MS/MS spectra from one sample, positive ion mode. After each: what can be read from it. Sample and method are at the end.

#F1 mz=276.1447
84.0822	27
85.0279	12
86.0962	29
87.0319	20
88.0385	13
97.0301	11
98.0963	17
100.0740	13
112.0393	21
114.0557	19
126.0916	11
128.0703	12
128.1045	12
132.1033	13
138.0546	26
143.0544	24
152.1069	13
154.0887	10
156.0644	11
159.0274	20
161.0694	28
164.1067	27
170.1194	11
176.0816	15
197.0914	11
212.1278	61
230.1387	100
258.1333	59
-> Ion formula C12H22NO6+; adduct and structure open. Likely class: Carboxylic acids and derivatives. Retention 24 s.
Annotated peaks: 258.1333 C12H20NO5+ (H2O lost); 230.1387 C11H20NO4+ (CH2O2 lost); 212.1278 C11H18NO3+ (CH2O2 + H2O lost); 170.1194 C9H16NO2+; 164.1067 C10H14NO+; 154.0887 C8H12NO2+; 152.1069 C9H14NO+; 138.0546 C7H8NO2+; 132.1033 C6H14NO2+; 128.0703 C6H10NO2+; 126.0916 C7H12NO+; 114.0557 C5H8NO2+; 112.0393 C5H6NO2+; 98.0963 C6H12N+; 97.0301 C5H5O2+; 88.0385 C3H6NO2+; 86.0962 C5H12N+; 85.0279 C4H5O2+; 84.0822 C5H10N+

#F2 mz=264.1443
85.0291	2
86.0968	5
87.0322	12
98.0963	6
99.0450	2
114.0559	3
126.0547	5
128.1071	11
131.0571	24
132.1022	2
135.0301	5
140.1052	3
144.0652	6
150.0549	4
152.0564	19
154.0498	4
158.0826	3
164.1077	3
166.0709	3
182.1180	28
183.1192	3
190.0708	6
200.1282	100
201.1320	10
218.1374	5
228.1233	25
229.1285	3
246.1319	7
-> Likely formula C11H21NO6 ([M+H]+, ion C11H22NO6+). Likely class: Carboxylic acids and derivatives. Retention 25 s.
Annotated peaks: 228.1233 C11H18NO4+ (2 H2O lost); 200.1282 C10H18NO3+ (CH2O2 + H2O lost); 190.0708 C7H12NO5+ (C4H10O lost); 182.1180 C10H16NO2+ (CH6O4 lost); 152.0564 C4H10NO5+; 150.0549 C8H8NO2+; 144.0652 C6H10NO3+; 135.0301 C4H7O5+; 128.1071 C7H14NO+; 126.0547 C6H8NO2+; 98.0963 C6H12N+; 86.0968 C5H12N+
Possible structures for C11H21NO6 [M+H]+ (probability): CC(C)CC(NCC(=O)C(O)C(O)CO)C(=O)O (0.19); CC(C)CC(NCC1(O)OCC(O)C1O)C(=O)O (in silico) (0.16); something else (0.65)

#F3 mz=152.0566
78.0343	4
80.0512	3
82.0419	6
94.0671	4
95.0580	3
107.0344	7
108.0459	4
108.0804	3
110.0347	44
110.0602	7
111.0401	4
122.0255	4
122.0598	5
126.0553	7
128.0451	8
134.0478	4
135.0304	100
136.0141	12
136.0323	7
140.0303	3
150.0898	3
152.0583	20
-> Ion formula C5H6N5O+; adduct and structure open. Likely class: Imidazopyrimidines. Retention 26 s.
Annotated peaks: 152.0583 C5H6N5O+ precursor; 135.0304 C5H3N4O+ (NH3 lost); 134.0478 C5H4N5+ (H2O lost); 110.0347 C4H4N3O+ (CH2N2 lost); 107.0344 C4H3N4+ (CH3NO lost)

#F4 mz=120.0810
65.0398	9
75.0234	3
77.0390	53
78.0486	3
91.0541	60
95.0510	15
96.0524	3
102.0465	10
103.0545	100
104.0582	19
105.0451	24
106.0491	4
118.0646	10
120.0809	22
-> Ion formula C8H10N+; adduct and structure open. Retention 32 s.
Annotated peaks: 120.0809 C8H10N+ precursor; 103.0545 C8H7+ (NH3 lost); 91.0541 C7H7+ (CH3N lost); 77.0390 C6H5+ (C2H5N lost); 65.0398 C5H5+ (C3H5N lost)

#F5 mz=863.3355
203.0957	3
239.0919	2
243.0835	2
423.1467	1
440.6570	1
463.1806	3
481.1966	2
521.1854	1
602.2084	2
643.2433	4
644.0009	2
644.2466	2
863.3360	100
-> Unknown. Retention 53 s.

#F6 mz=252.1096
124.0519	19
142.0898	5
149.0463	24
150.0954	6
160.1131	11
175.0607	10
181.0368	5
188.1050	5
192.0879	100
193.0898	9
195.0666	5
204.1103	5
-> Likely formula C10H13N5O3 ([M+H]+, ion C10H14N5O3+). Retention 76 s.
Annotated peaks: 192.0879 C8H10N5O+ (C2H4O2 lost); 181.0368 C6H5N4O3+ (C4H9N lost); 149.0463 C6H5N4O+; 124.0519 C5H6N3O+
Possible structures for C10H13N5O3 [M+H]+ (probability): COC(=O)C(C)Nc1nc2c(cnn2C)c(=O)[nH]1 (in silico) (0.17); something else (0.83)

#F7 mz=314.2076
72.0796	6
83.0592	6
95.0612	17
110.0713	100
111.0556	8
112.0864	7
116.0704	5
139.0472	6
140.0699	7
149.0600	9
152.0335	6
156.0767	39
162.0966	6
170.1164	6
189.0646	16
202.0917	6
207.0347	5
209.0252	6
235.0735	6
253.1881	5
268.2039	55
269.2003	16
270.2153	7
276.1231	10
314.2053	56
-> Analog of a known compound (CCCCCC(CC)NC(Cc1cnc[nH]1)C(=O)O); mass difference +46.0055, +CH2O2. 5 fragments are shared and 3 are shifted. That gives C15H27N3O4 ([M+H]+). The formula is firmer than the structure. Retention 91 s.
Annotated peaks: 268.2039 C14H26N3O2+ (CH2O2 lost); 156.0767 C6H10N3O2+; 112.0864 C5H10N3+; 110.0713 C5H8N3+; 95.0612 C5H7N2+

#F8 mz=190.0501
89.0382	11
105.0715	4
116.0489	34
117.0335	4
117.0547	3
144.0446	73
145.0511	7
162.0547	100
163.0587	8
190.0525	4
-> [M+H]+, C10H7NO3, O=C(O)c1cc(O)c2ccccc2n1, Kynurenic acid [level 2] Could also be 1-oxo-1,2-dihydroisoquinoline-3-carboxylic acid (O=C(O)c1cc2ccccc2c(=O)[nH]1). (Quinolines and derivatives). Retention 97 s.
Annotated peaks: 190.0525 C10H8NO3+ precursor; 162.0547 C9H8NO2+ (CO lost); 144.0446 C9H6NO+ (CH2O2 lost); 116.0489 C8H6N+ (C2H2O3 lost); 89.0382 C7H5+

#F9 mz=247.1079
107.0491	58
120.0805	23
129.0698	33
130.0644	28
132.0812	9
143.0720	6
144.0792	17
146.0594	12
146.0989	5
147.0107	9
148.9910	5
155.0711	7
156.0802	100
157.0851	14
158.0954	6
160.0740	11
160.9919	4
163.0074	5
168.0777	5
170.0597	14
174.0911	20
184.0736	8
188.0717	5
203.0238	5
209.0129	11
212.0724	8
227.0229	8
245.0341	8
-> Likely formula C13H14N2O3 ([M+H]+, ion C13H15N2O3+). Retention 112 s.
Annotated peaks: 212.0724 C13H10NO2+ (H2O + NH3 lost); 188.0717 C11H10NO2+ (C2H5NO lost); 174.0911 C11H12NO+ (C2H3NO2 lost); 170.0597 C11H8NO+ (C2H7NO2 lost); 156.0802 C11H10N+ (C2H5NO3 lost); 155.0711 C8H11O3+ (C5H4N2 lost); 146.0989 C10H12N+; 146.0594 C9H8NO+; 143.0720 C7H11O3+; 132.0812 C9H10N+; 130.0644 C9H8N+; 129.0698 C10H9+; 120.0805 C8H10N+; 107.0491 C7H7O+
Possible structures for C13H14N2O3 [M+H]+ (probability): O=C(O)C1Cc2c([nH]c3ccccc23)C(CO)N1 (0.38); 3-(2-acetyl-1H-indol-3-yl)-2-aminopropanoic acid, CC(=O)c1[nH]c2ccccc2c1CC(N)C(=O)O (0.04); 3-(3-acetylindol-3-yl)-2-aminopropanoic acid, CC(=O)C1(CC(N)C(=O)O)C=Nc2ccccc21 (0.03); something else (0.55)

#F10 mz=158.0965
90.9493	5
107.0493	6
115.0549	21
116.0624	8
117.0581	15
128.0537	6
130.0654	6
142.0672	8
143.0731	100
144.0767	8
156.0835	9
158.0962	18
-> Ion formula C11H12N+; adduct and structure open. May be an in-source fragment. Retention 141 s.
Annotated peaks: 158.0962 C11H12N+ precursor; 142.0672 C10H8N+ (CH4 lost); 130.0654 C9H8N+ (C2H4 lost); 115.0549 C9H7+ (C2H5N lost)

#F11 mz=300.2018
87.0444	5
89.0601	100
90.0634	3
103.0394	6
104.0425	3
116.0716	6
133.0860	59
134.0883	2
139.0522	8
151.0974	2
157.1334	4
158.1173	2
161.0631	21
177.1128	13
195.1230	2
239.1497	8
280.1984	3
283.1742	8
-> Best structure, with high confidence: Hexaethylene glycol, OCCOCCOCCOCCOCCOCCO (C12H26O7, [M+NH4]+). Likely class: Organooxygen compounds. Retention 171 s.
Annotated peaks: 283.1742 C12H27O7+ (NH3 lost); 239.1497 C10H23O6+ from *OCCOCCOCCOCCOCCO; 133.0860 C6H13O3+ from *CCOCCOCCO; 103.0394 C4H7O3+; 89.0601 C4H9O2+ from *CCOCCO; 87.0444 C4H7O2+
Possible structures for C12H26O7 [M+NH4]+ (probability): Hexaethylene glycol, OCCOCCOCCOCCOCCOCCO (0.91); something else (0.09)

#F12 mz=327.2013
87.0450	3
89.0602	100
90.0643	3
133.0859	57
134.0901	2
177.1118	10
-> Best structure, with high confidence: heptaethylene glycol, OCCOCCOCCOCCOCCOCCOCCO (C14H30O8, [M+H]+). Likely class: Organooxygen compounds. Retention 193 s.
Annotated peaks: 177.1118 C8H17O4+ from *CCOCCOCCOCCO; 133.0859 C6H13O3+ from *CCOCCOCCO; 89.0602 C4H9O2+ from *CCOCCO
Possible structures for C14H30O8 [M+H]+ (probability): heptaethylene glycol, OCCOCCOCCOCCOCCOCCOCCO (0.99); something else (0.01)

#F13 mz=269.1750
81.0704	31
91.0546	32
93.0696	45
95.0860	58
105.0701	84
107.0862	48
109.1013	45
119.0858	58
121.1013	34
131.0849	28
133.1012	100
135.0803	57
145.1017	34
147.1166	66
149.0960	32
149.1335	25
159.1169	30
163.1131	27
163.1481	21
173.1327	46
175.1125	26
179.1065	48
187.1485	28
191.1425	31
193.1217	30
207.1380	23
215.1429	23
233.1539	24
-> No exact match. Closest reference: artemisinin, CC1CCC2C(C)C(=O)OC3OC4(C)CCC1C32OO4 ([M+H]+ 283.1540), shifted by -13.9793 (+H2 -O). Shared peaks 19, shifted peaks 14. Likely C15H24O4, observed as [M+H]+. The formula is firmer than the structure. Retention 199 s.
Annotated peaks: 233.1539 C15H21O2+ (2 H2O lost); 215.1429 C15H19O+ (3 H2O lost); 193.1217 C12H17O2+ (C3H8O2 lost); 191.1425 C13H19O+ (C2H6O3 lost); 187.1485 C14H19+ (CH6O4 lost); 179.1065 C11H15O2+ (C4H10O2 lost); 175.1125 C12H15O+ (C3H10O3 lost); 173.1327 C13H17+ (C2H8O4 lost); 163.1481 C12H19+; 163.1131 C11H15O+; 159.1169 C12H15+; 149.1335 C11H17+; 149.0960 C10H13O+; 147.1166 C11H15+; 145.1017 C11H13+; 135.0803 C9H11O+; 133.1012 C10H13+; 131.0849 C10H11+; 121.1013 C9H13+; 119.0858 C9H11+; 109.1013 C8H13+; 107.0862 C8H11+; 105.0701 C8H9+; 95.0860 C7H11+; 93.0696 C7H9+; 91.0546 C7H7+

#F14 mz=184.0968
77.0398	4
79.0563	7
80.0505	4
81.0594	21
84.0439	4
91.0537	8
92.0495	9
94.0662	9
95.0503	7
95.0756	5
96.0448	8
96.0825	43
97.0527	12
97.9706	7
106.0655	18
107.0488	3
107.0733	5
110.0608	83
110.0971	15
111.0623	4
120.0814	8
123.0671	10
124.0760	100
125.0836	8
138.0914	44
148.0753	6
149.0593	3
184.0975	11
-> Likely formula C9H13NO3 ([M+H]+, ion C9H14NO3+). Retention 199 s.
Annotated peaks: 184.0975 C9H14NO3+ precursor; 148.0753 C9H10NO+ (2 H2O lost); 138.0914 C8H12NO+ (CH2O2 lost); 124.0760 C7H10NO+ (C2H4O2 lost); 120.0814 C8H10N+ (CH2O2 + H2O lost); 110.0971 C7H12N+ (C2H2O3 lost); 110.0608 C6H8NO+ (C3H6O2 lost); 106.0655 C7H8N+ (C2H6O3 lost); 96.0825 C6H10N+ (C3H4O3 lost); 96.0448 C5H6NO+ (C4H8O2 lost); 95.0503 C6H7O+ (C3H7NO2 lost); 94.0662 C6H8N+ (C3H6O3 lost); 92.0495 C6H6N+ (C3H8O3 lost); 91.0537 C7H7+ (C2H7NO3 lost); 80.0505 C5H6N+; 79.0563 C6H7+

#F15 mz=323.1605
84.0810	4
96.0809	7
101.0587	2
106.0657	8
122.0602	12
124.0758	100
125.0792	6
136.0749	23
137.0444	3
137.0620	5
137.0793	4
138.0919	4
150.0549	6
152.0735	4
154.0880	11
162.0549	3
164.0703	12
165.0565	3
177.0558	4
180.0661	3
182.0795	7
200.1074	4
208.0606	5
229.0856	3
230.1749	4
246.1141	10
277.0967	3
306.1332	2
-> Ion formula C16H23N2O5+; adduct and structure open. Retention 210 s.
Annotated peaks: 246.1141 C14H16NO3+ (C2H7NO2 lost); 208.0606 C10H10NO4+; 200.1074 C13H14NO+; 164.0703 C9H10NO2+; 154.0880 C8H12NO2+; 150.0549 C8H8NO2+; 138.0919 C8H12NO+; 137.0620 C8H9O2+; 124.0758 C7H10NO+; 122.0602 C7H8NO+; 106.0657 C7H8N+; 96.0809 C6H10N+; 84.0810 C5H10N+

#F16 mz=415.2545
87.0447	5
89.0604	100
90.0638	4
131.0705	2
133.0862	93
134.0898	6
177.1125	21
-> Putatively Nonaethylene glycol (C18H38O10, [M+H]+): OCCOCCOCCOCCOCCOCCOCCOCCOCCO. Class: Organic oxygen compounds > Organooxygen compounds. Retention 213 s.
Annotated peaks: 177.1125 C8H17O4+ from *CCOCCOCCOCCO; 133.0862 C6H13O3+ from *CCOCCOCCO; 131.0705 C6H11O3+; 89.0604 C4H9O2+ from *CCOCCO; 87.0447 C4H7O2+

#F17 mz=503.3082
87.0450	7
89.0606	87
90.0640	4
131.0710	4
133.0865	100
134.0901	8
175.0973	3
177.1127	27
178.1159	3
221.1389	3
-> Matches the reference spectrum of undecaethylene glycol. Formula C22H46O12, ion [M+H]+, structure OCCOCCOCCOCCOCCOCCOCCOCCOCCOCCOCCO. (Organic oxygen compounds / Organooxygen compounds). Retention 226 s.
Annotated peaks: 221.1389 C10H21O5+ from *CCOCCOCCOCCOCCO; 177.1127 C8H17O4+ from *CCOCCOCCOCCO; 175.0973 C8H15O4+; 133.0865 C6H13O3+ from *CCOCCOCCO; 131.0710 C6H11O3+; 89.0606 C4H9O2+ from *CCOCCO; 87.0450 C4H7O2+

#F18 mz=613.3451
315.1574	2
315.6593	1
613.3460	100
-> Best structure, with high confidence: HO-PEG13-OH, OCCOCCOCCOCCOCCOCCOCCOCCOCCOCCOCCOCCOCCO (C26H54O14, [M+Na]+). Likely class: Organooxygen compounds. Another ion of the same compound would help confirm this. Retention 237 s.

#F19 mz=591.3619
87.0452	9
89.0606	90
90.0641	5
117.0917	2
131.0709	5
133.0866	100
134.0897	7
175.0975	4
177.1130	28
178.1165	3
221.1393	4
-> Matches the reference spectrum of HO-PEG13-OH. Formula C26H54O14, ion [M+H]+, structure OCCOCCOCCOCCOCCOCCOCCOCCOCCOCCOCCOCCOCCO. Retention 238 s.
Annotated peaks: 221.1393 C10H21O5+ from *CCOCCOCCOCCOCCO; 177.1130 C8H17O4+ from *CCOCCOCCOCCO; 175.0975 C8H15O4+; 133.0866 C6H13O3+ from *CCOCCOCCO; 131.0709 C6H11O3+; 117.0917 C6H13O2+; 89.0606 C4H9O2+ from *CCOCCO; 87.0452 C4H7O2+

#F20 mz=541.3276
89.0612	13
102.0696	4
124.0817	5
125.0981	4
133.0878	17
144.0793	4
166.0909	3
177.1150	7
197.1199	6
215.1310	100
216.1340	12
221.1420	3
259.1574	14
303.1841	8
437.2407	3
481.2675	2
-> Likely formula C25H48O12 ([M+H]+, ion C25H49O12+). Retention 293 s.
Annotated peaks: 303.1841 C15H27O6+; 259.1574 C13H23O5+; 215.1310 C11H19O4+; 197.1199 C11H17O3+; 177.1150 C8H17O4+; 133.0878 C6H13O3+; 89.0612 C4H9O2+
Possible structures for C25H48O12 [M+H]+ (probability): O=C(O)CCCCCCCC(=O)OCCOCCOCCOCCOCCOCCOCCOCCO (in silico) (0.19); something else (0.81)

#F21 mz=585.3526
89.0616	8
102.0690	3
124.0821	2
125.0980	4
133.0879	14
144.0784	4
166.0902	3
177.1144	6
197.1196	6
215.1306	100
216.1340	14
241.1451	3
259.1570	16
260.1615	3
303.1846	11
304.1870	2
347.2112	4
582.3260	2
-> Likely formula C27H52O13 ([M+H]+, ion C27H53O13+). Retention 296 s.
Annotated peaks: 303.1846 C15H27O6+; 259.1570 C13H23O5+; 215.1306 C11H19O4+; 197.1196 C11H17O3+; 177.1144 C8H17O4+; 133.0879 C6H13O3+; 89.0616 C4H9O2+
Possible structures for C27H52O13 [M+H]+ (probability): O=C(O)CCCCCCCC(=O)OCCOCCOCCOCCOCCOCCOCCOCCOCCO (in silico) (0.09); O=C(CCCCCCCC(=O)OCCOCCOCCOCCOCCO)OCCOCCOCCOCCO (in silico) (0.08); something else (0.83)

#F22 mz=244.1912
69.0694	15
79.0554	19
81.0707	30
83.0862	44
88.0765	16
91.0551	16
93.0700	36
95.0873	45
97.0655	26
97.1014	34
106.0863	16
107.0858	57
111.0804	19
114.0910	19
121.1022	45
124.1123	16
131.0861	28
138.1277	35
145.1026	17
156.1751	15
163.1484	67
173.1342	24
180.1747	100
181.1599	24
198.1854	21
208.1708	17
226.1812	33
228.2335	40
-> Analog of Brassylic acid (O=C(O)CCCCCCCCCCCC(=O)O); mass difference -0.9840, +HN -O. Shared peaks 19, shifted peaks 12. Likely C13H25NO3, observed as [M+H]+. The link is tentative. Retention 309 s.
Annotated peaks: 226.1812 C13H24NO2+ (H2O lost); 208.1708 C13H22NO+ (2 H2O lost); 198.1854 C12H24NO+ (CH2O2 lost); 181.1599 C12H21O+ (CH5NO2 lost); 180.1747 C12H22N+ (CH2O2 + H2O lost); 173.1342 C13H17+ (H9NO3 lost); 163.1484 C12H19+ (CH7NO3 lost); 138.1277 C9H16N+; 131.0861 C10H11+; 124.1123 C8H14N+; 121.1022 C9H13+; 114.0910 C6H12NO+; 111.0804 C7H11O+; 107.0858 C8H11+; 97.1014 C7H13+; 97.0655 C6H9O+; 95.0873 C7H11+; 93.0700 C7H9+; 91.0551 C7H7+; 83.0862 C6H11+; 81.0707 C6H9+; 79.0554 C6H7+; 69.0694 C5H9+

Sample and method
Source: Homo sapiens
Instrument: maXis
Preparation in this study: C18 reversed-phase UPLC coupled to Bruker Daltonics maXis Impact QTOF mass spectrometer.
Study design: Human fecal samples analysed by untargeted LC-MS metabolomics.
Material: feces
Method: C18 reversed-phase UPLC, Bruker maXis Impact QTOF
Dataset: ONR - Human- QTOF
